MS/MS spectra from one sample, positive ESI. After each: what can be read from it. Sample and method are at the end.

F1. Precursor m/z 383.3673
DOMINANT (above 70% of base peak)	383.366 [C28H47+ (precursor)]; 147.117 [C11H15+]
MAJOR (30-70%)	109.101 [C8H13+]; 161.132 [C12H17+]; 135.117 [C10H15+]; 95.086 [C7H11+]; 81.070 [C6H9+]; 107.086 [C8H11+]; 149.133 [C11H17+]
MINOR (10-30%)	97.101 [C7H13+]; 133.101 [C10H13+]; 69.070 [C5H9+]; 189.164 [C14H21+]; 121.101 [C9H13+]; 203.180 [C15H23+]; 57.070 [C4H9+]; 123.117 [C9H15+]; 93.070 [C7H9+]; 105.070 [C8H9+]; 215.181
TRACE (below 10%)	83.086 [C6H11+]; 71.086 [C5H11+]; 163.149 [C12H19+]; 119.085 [C9H11+]; 67.054 [C5H7+]; 121.086; 85.101 [C6H13+]; 115.863
What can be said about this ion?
Ion formula C28H47+; adduct and structure open. Retention time: 8.7 min.
Candidates, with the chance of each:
  Campesterol, CC(C)C(C)CCC(C)C1CCC2C3CC=C4CC(O)CCC4(C)C3CCC12C as [M+H-H2O]+ 0.26
  6alpha-hydroxycampestanol, CC(C)C(C)CCC(C)C1CCC2C3CC(O)C4CC(O)CCC4(C)C3CCC12C as [M+H-2H2O]+ 0.04
  not listed 0.70

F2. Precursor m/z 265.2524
DOMINANT (above 70% of base peak)	265.252 [C18H33O+ (precursor)]
MAJOR (30-70%)	69.070 [C5H9+]; 81.070 [C6H9+]; 95.086 [C7H11+]; 83.086 [C6H11+]; 135.117 [C10H15+]
MINOR (10-30%)	121.101 [C9H13+]; 67.055 [C5H7+]; 109.101 [C8H13+]; 97.101 [C7H13+]; 247.242 [C18H31+ (H2O lost)]; 111.117 [C8H15+]; 93.070 [C7H9+]; 107.086 [C8H11+]; 57.070 [C4H9+]; 149.133 [C11H17+]
TRACE (below 10%)	55.055 [C4H7+]; 79.055 [C6H7+]; 123.117 [C9H15+]; 153.128 [C10H17O+]; 71.086 [C5H11+]; 111.081 [C7H11O+]; 151.149 [C11H19+]; 142.136; 97.064 [C6H9O+]; 189.907; 165.165 [C12H21+]; 178.819
Annotation?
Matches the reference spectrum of FA 18:1: C18H34O2, ion [M+H-H2O]+. The chain is known only by its carbons and double bonds. Class: fatty acid. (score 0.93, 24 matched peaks). Retention time: 8.7 min.

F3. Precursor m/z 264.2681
DOMINANT (above 70% of base peak)	264.269 [C18H34N+ (precursor)]
MINOR (10-30%)	95.086 [C7H11+]; 81.070 [C6H9+]; 121.101 [C9H13+]; 83.086 [C6H11+]; 69.070 [C5H9+]; 67.055 [C5H7+]; 109.102 [C8H13+]; 97.101 [C7H13+]; 135.117 [C10H15+]
TRACE (below 10%)	149.133 [C11H17+]; 82.065 [C5H8N+]; 57.070 [C4H9+]; 107.086 [C8H11+]; 79.054 [C6H7+]; 55.055 [C4H7+]; 93.070 [C7H9+]; 123.117 [C9H15+]; 247.244; 111.117 [C8H15+]; 137.159; 209.262; 241.248
What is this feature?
Ion formula C18H34N+; adduct and structure open. Retention time: 8.8 min.

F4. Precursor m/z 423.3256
DOMINANT (above 70% of base peak)	165.091 [C10H13O2+]
MINOR (10-30%)	81.070 [C6H9+]; 95.085 [C7H11+]; 109.101 [C8H13+]; 149.133 [C11H17+]; 205.124; 123.117 [C9H15+]
TRACE (below 10%)	107.086 [C8H11+]; 135.117 [C10H15+]; 121.101 [C9H13+]; 69.070 [C5H9+]; 423.327 [C29H43O2+ (precursor)]; 163.148 [C12H19+]; 166.095; 191.107 [C12H15O2+]; 93.070 [C7H9+]; 147.117 [C11H15+]; 149.096; 203.180; 97.101; 177.091; 189.164; 83.086; 137.133; 67.054; 203.107
What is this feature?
Ion formula C29H43O2+; adduct and structure open. Likely class: Prenol lipids. Retention time: 8.9 min.
Candidates, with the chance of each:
  Vatiquinone, CC(C)=CCCC(C)=CCCC(C)=CCCC(C)(O)CCC1=C(C)C(=O)C(C)=C(C)C1=O as [M+H-H2O]+ 0.30
  CC(C)=CCCC(C)=CC=CC(C)=CCCC1(C)CCc2c(C)c(O)c(C)c(C)c2O1 as [M+H]+ 0.10
  not listed 0.60

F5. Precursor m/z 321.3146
DOMINANT (above 70% of base peak)	321.315 [C22H41O+ (precursor)]
MAJOR (30-70%)	69.070 [C5H9+]; 95.086 [C7H11+]; 97.101 [C7H13+]; 83.086 [C6H11+]; 81.070 [C6H9+]
MINOR (10-30%)	109.101 [C8H13+]; 57.070 [C4H9+]; 303.304 [C22H39+ (H2O lost)]; 111.117 [C8H15+]; 123.117 [C9H15+]; 135.117 [C10H15+]; 67.055 [C5H7+]; 71.086 [C5H11+]; 149.133 [C11H17+]; 137.133 [C10H17+]
TRACE (below 10%)	55.055 [C4H7+]; 121.101 [C9H13+]; 59.050 [C3H7O+]; 85.101 [C6H13+]; 283.963; 93.070 [C7H9+]; 151.148 [C11H19+]; 182.021
Identity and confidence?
Ion formula C22H41O+; adduct and structure open. Likely class: Fatty Acyls. Retention time: 9.1 min.

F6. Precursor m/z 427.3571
DOMINANT (above 70% of base peak)	83.086 [C6H11+]
MAJOR (30-70%)	427.356 [C29H47O2+ (precursor)]; 69.070 [C5H9+]
MINOR (10-30%)	55.055 [C4H7+]; 57.070 [C4H9+]
TRACE (below 10%)	97.102 [C7H13+]; 71.086 [C5H11+]; 81.070 [C6H9+]; 109.101 [C8H13+]; 105.070 [C8H9+]; 320.814; 221.998; 271.201; 301.003; 116.910
Annotation?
Ion formula C29H47O2+; adduct and structure open. Likely class: Steroids and steroid derivatives. Retention time: 9.1 min.

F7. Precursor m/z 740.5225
DOMINANT (above 70% of base peak)	313.274 [C19H37O3+]
MAJOR (30-70%)	599.504 [C39H67O4+]; 95.086 [C7H11+]; 91.054 [C7H7+]; 57.070 [C4H9+]; 81.070 [C6H9+]; 67.055 [C5H7+]; 71.086 [C5H11+]; 119.086 [C9H11+]; 105.070 [C8H9+]; 109.101 [C8H13+]
MINOR (10-30%)	85.101 [C6H13+]; 79.054 [C6H7+]; 93.070 [C7H9+]; 133.101 [C10H13+]; 83.086 [C6H11+]; 69.070 [C5H9+]; 203.180 [C15H23+]; 97.101 [C7H13+]; 107.086 [C8H11+]; 117.070 [C9H9+]; 600.506; 131.086 [C10H11+]; 123.117 [C9H15+]; 55.055 [C4H7+]
TRACE (below 10%)	330.280 [C22H36NO+]; 147.117 [C11H15+]; 97.065 [C6H9O+]; 129.070 [C10H9+]; 171.117 [C13H15+]; 269.227 [C20H29+]; 135.117 [C10H15+]; 239.238 [C16H31O+]; 175.149 [C13H19+]; 157.102 [C12H13+]; 447.345
Best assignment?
phosphatidylethanolamine; PE 36:4; C41H74NO8P; [M+H]+. Retention time: 9.1 min.

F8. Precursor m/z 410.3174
DOMINANT (above 70% of base peak)	151.076 [C9H11O2+]
MAJOR (30-70%)	191.107 [C12H15O2+]; 189.091 [C12H13O2+]; 81.070 [C6H9+]
MINOR (10-30%)	337.182; 355.192; 95.086 [C7H11+]; 335.167; 109.101 [C8H13+]; 410.317 [C28H42O2+ (precursor)]; 203.106 [C13H15O2+]; 121.101 [C9H13+]; 135.116 [C10H15+]; 150.068 [C9H10O2+•]
TRACE (below 10%)	206.130; 123.117 [C9H15+]; 107.086 [C8H11+]; 205.123 [C13H17O2+]; 149.132 [C11H17+]; 69.070 [C5H9+]; 147.117 [C11H15+]; 218.130; 113.000; 105.070; 336.167; 83.086; 152.082; 150.016; 93.070; 224.146; 75.891
Annotation?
Formula only (level 4): ion C28H42O2+; adduct uncertain. Retention time: 9.2 min.

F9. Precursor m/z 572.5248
DOMINANT (above 70% of base peak)	282.279 [C18H36NO+]; 60.045 [C2H6NO+]
MAJOR (30-70%)	554.513 [C34H68NO4+ (H2O lost)]; 264.268 [C18H34N+]
MINOR (10-30%)	300.290 [C18H38NO2+]
TRACE (below 10%)	86.060 [C4H8NO+]; 555.517; 252.269 [C17H34N+]; 265.251; 83.085 [C6H11+]; 146.973; 70.066 [C4H8N+]; 398.105; 84.028; 414.301; 50.947; 118.921; 57.070; 60.023
Best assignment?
Likely formula C34H69NO5 ([M+H]+, ion C34H70NO5+). Likely class: Sphingolipids. Retention time: 9.2 min.

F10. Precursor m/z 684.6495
DOMINANT (above 70% of base peak)	60.045 [C2H6NO+]; 282.280 [C18H36NO+]
MAJOR (30-70%)	264.269 [C18H34N+]; 59.050 [C3H7O+]; 300.290 [C18H38NO2+]
MINOR (10-30%)	86.060 [C4H8NO+]; 93.070 [C7H9+]; 265.250
TRACE (below 10%)	666.640 [C42H84NO4+ (H2O lost)]; 95.086 [C7H11+]; 57.070 [C4H9+]; 81.070 [C6H9+]; 71.086 [C5H11+]; 602.860; 295.347; 97.101 [C7H13+]; 56.050 [C3H6N+]; 417.050; 127.031; 89.060; 73.020; 55.057
Annotation?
Likely formula C42H85NO5 ([M+H]+, ion C42H86NO5+). Likely class: Sphingolipids. Retention time: 9.6 min.

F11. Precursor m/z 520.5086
DOMINANT (above 70% of base peak)	264.269 [C18H34N+]
MINOR (10-30%)	252.268 [C17H34N+]; 82.065 [C5H8N+]
TRACE (below 10%)	282.279 [C18H36NO+]; 265.273; 63.061; 318.252; 355.726; 103.867; 426.066; 333.386; 395.014
Best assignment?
Head-group and chain ions give ceramide: Cer 18:1;O2/16:0, C34H67NO3, [M+H-H2O]+. Retention time: 10.4 min.

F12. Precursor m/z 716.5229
DOMINANT (above 70% of base peak)	575.504 [C37H67O4+]
MAJOR (30-70%)	81.070 [C6H9+]; 95.086 [C7H11+]; 67.055 [C5H7+]; 57.070 [C4H9+]; 71.086 [C5H11+]
MINOR (10-30%)	576.506; 109.101 [C8H13+]; 85.101 [C6H13+]; 69.070 [C5H9+]; 83.086 [C6H11+]; 55.055 [C4H7+]; 123.117 [C9H15+]; 93.070 [C7H9+]
TRACE (below 10%)	306.282; 121.101 [C9H13+]; 59.050 [C3H7O+]; 79.054 [C6H7+]; 97.101 [C7H13+]; 91.054 [C7H7+]; 482.315; 111.081; 135.117; 107.085; 276.151; 105.070; 119.085; 134.090; 137.133; 77.025; 66.950; 51.979
What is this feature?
[M+H]+ of PE 34:2, C39H74NO8P (rule-based lipid annotation). Retention time: 11.7 min.

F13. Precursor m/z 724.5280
DOMINANT (above 70% of base peak)	361.274 [C23H37O3+]
MAJOR (30-70%)	364.262 [C18H39NO4P+]; 81.070 [C6H9+]; 79.054 [C6H7+]; 93.070 [C7H9+]; 119.085 [C9H11+]; 67.055 [C5H7+]; 266.285 [C18H36N+]; 105.070 [C8H9+]; 95.086 [C7H11+]; 91.054 [C7H7+]; 131.086 [C10H11+]; 69.070 [C5H9+]
MINOR (10-30%)	121.101 [C9H13+]; 107.085 [C8H11+]; 129.055 [C6H9O3+]; 133.101 [C10H13+]; 97.065 [C6H9O+]; 203.180 [C15H23+]; 117.070 [C9H9+]; 147.117 [C11H15+]; 135.117 [C10H15+]
TRACE (below 10%)	57.034 [C3H5O+]; 171.117 [C13H15+]; 55.055 [C4H7+]; 129.070 [C10H9+]; 447.347 [C28H47O4+]; 86.096 [C5H12N+]; 145.101 [C11H13+]; 57.070 [C4H9+]; 279.270; 269.227 [C20H29+]; 109.101 [C8H13+]; 157.102 [C12H13+]; 110.841; 271.237
What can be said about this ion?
Ion formula C41H75NO7P+; adduct and structure open. Likely class: Glycerophospholipids. Retention time: 11.7 min.

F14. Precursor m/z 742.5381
DOMINANT (above 70% of base peak)	601.521 [C39H69O4+]; 95.086 [C7H11+]; 81.070 [C6H9+]
MAJOR (30-70%)	67.055 [C5H7+]; 69.070 [C5H9+]; 93.070 [C7H9+]; 109.101 [C8H13+]
MINOR (10-30%)	121.101 [C9H13+]; 83.086 [C6H11+]; 55.055 [C4H7+]; 135.117 [C10H15+]; 97.101 [C7H13+]; 602.524; 79.054 [C6H7+]; 107.085 [C8H11+]
TRACE (below 10%)	123.117 [C9H15+]; 306.278; 91.054 [C7H7+]; 57.070 [C4H9+]; 71.086 [C5H11+]; 184.073 [C5H15NO4P+]; 265.252 [C18H33O+]; 133.101 [C10H13+]; 119.086 [C9H11+]; 331.144; 238.121 [C9H21NO4P+]; 163.148; 286.685; 217.113; 152.841; 96.089; 119.947; 72.940
Identity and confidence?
Ion formula C41H77NO8P+; adduct and structure open. Likely class: Glycerophospholipids. Retention time: 11.8 min.

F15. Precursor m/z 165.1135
DOMINANT (above 70% of base peak)	165.114 [C8H13N4+ (precursor)]; 148.087 [C8H10N3+ (NH3 lost)]; 83.061 [C4H7N2+ (C4H6N2 lost)]
MAJOR (30-70%)	124.087 [C6H10N3+ (C2H3N lost)]
MINOR (10-30%)	125.082 [C5H9N4+ (C3H4 lost)]; 107.060 [C6H7N2+ (C2H6N2 lost)]
TRACE (below 10%)	123.964; 123.092 [C7H11N2+ (CH2N2 lost)]; 147.092; 115.964; 149.082 [C7H9N4+ (CH4 lost)]; 66.034 [C4H4N+ (C4H9N3 lost)]; 124.076; 125.071; 59.061 [C2H7N2+]; 113.964; 133.975; 72.937; 116.972; 149.091; 123.079; 141.975; 149.071; 84.064
What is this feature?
Ion formula C8H13N4+; adduct and structure open. Retention time: 11.8 min.

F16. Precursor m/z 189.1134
DOMINANT (above 70% of base peak)	189.114 [C10H13N4+ (precursor)]
MINOR (10-30%)	148.087 [C8H10N3+ (C2H3N lost)]; 172.087 [C10H10N3+ (NH3 lost)]; 107.060 [C6H7N2+ (C4H6N2 lost)]
TRACE (below 10%)	173.082 [C9H9N4+ (CH4 lost)]; 147.092 [C9H11N2+ (CH2N2 lost)]; 149.082 [C7H9N4+ (C3H4 lost)]; 108.056 [C5H6N3+ (C5H7N lost)]; 149.071; 162.103 [C9H12N3+ (HCN lost)]; 165.987; 119.096; 123.964; 59.902
Annotation?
Ion formula C10H13N4+; adduct and structure open. Retention time: 11.8 min.

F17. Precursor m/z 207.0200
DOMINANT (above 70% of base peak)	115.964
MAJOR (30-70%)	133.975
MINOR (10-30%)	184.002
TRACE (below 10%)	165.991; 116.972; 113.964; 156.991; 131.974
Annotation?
Unassigned. Retention time: 11.8 min.

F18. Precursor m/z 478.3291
DOMINANT (above 70% of base peak)	86.097 [C5H12N+]; 478.330 [C24H49NO6P+ (precursor)]
MINOR (10-30%)	163.016 [C5H8O4P+]; 125.000 [C2H6O4P+]; 419.256 [C21H40O6P+ (C3H9N lost)]; 184.074 [C5H15NO4P+]
TRACE (below 10%)	181.026 [C5H10O5P+]; 57.070 [C4H9+]; 71.086 [C5H11+]; 95.086 [C7H11+]; 71.073; 109.102; 314.208; 113.008; 160.897; 120.944; 275.192; 94.981; 123.118; 52.041
Annotation?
[M+H-H2O]+ of LPC 16:0, C24H50NO7P. Retention time: 11.8 min.

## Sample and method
Sample origin: Mus musculus
MS platform: Q Exactive
Preparation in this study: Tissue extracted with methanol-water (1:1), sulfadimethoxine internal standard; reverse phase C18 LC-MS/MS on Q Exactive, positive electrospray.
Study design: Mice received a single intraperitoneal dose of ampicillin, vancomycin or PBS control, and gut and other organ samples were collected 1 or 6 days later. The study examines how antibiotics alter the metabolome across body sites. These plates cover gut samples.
Extract: methanol-water (1:1)
Material: caecum
Method: reverse phase C18, positive ESI, Q Exactive
Study: ABX 3D Mouse Plates 1-16
